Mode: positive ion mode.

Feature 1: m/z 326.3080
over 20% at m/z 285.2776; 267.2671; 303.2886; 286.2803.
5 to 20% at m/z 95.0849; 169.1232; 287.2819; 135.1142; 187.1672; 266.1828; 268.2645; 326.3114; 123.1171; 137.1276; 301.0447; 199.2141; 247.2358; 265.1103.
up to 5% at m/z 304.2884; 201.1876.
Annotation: Composition C20H40NO2+; not identified further. tR 55 s.
Annotated peaks: 285.2776: C18H37O2+ (C2H3N lost); 268.2645: C17H34NO+ (C3H6O lost); 267.2671: C18H35O+ (C2H5NO lost); 187.1672: C11H23O2+; 169.1232: C10H17O2+; 135.1142: C10H15+; 123.1171: C9H15+; 95.0849: C7H11+

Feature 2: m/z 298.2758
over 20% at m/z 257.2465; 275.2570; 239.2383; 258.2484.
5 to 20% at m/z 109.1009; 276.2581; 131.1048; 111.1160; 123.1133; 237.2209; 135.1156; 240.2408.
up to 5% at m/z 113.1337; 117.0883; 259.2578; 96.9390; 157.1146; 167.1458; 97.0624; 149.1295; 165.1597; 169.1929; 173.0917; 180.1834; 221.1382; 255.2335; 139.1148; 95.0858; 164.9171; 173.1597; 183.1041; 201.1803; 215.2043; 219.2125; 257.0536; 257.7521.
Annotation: Composition C18H36NO2+; not identified further. tR 57 s.
Annotated peaks: 257.2465: C16H33O2+ (C2H3N lost); 239.2383: C16H31O+ (C2H5NO lost); 237.2209: C16H29O+ (C2H7NO lost); 135.1156: C10H15+; 131.1048: C7H15O2+; 113.1337: C8H17+; 111.1160: C8H15+; 109.1009: C8H13+

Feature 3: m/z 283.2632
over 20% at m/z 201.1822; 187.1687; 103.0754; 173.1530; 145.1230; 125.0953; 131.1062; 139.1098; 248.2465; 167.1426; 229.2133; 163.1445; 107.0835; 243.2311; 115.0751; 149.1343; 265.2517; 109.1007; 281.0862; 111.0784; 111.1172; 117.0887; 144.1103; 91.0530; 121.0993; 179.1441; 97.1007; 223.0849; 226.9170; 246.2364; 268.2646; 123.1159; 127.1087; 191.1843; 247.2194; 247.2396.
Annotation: Composition C18H35O2+; not identified further. tR 89 s.
Annotated peaks: 265.2517: C18H33O+ (H2O lost); 247.2396: C18H31+ (2 H2O lost); 243.2311: C15H31O2+ (C3H4 lost); 229.2133: C14H29O2+ (C4H6 lost); 201.1822: C12H25O2+ (C6H10 lost); 187.1687: C11H23O2+ (C7H12 lost); 173.1530: C10H21O2+; 167.1426: C11H19O+; 145.1230: C8H17O2+; 139.1098: C9H15O+; 131.1062: C7H15O2+; 125.0953: C8H13O+; 123.1159: C9H15+; 121.0993: C9H13+; 117.0887: C6H13O2+; 115.0751: C6H11O2+; 111.1172: C8H15+; 111.0784: C7H11O+; 109.1007: C8H13+; 107.0835: C8H11+; 103.0754: C5H11O2+; 97.1007: C7H13+; 91.0530: C7H7+
Chance of each structure for C18H34O2 [M+H]+: 5-tetradecyloxolan-2-one, CCCCCCCCCCCCCCC1CCC(=O)O1: 7%; CCCCCCC=CCCCCCOC(=O)CCCC: 6%; other: 87%

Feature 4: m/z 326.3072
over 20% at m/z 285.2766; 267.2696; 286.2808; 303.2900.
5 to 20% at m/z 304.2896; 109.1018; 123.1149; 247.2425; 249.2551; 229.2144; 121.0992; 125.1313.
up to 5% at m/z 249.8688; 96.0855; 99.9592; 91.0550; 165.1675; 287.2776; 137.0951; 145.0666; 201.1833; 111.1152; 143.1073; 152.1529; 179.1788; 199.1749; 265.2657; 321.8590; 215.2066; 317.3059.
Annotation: Composition C20H40NO2+; not identified further. tR 51 s.
Annotated peaks: 285.2766: C18H37O2+ (C2H3N lost); 267.2696: C18H35O+ (C2H5NO lost); 249.2551: C18H33+ (C2H7NO2 lost); 247.2425: C18H31+ (C2H9NO2 lost); 229.2144: C14H29O2+ (C6H11N lost); 125.1313: C9H17+; 123.1149: C9H15+; 121.0992: C9H13+; 109.1018: C8H13+; 91.0550: C7H7+

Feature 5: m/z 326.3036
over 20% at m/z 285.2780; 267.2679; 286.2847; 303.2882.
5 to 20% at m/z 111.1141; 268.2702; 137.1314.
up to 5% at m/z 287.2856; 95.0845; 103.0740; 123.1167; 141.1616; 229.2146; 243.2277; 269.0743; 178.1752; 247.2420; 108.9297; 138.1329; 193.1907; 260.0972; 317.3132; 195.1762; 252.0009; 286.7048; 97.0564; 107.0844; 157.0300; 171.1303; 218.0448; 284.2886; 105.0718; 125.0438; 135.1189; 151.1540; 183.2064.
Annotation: Composition C20H40NO2+; not identified further. tR 104 s.
Annotated peaks: 285.2780: C18H37O2+ (C2H3N lost); 267.2679: C18H35O+ (C2H5NO lost); 137.1314: C10H17+; 123.1167: C9H15+; 103.0740: C5H11O2+; 95.0845: C7H11+

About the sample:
Source: Homo sapiens
Acquired on: maXis
Preparation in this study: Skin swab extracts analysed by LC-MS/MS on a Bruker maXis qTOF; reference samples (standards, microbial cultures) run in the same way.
Sample metadata: material: skin swab
Study: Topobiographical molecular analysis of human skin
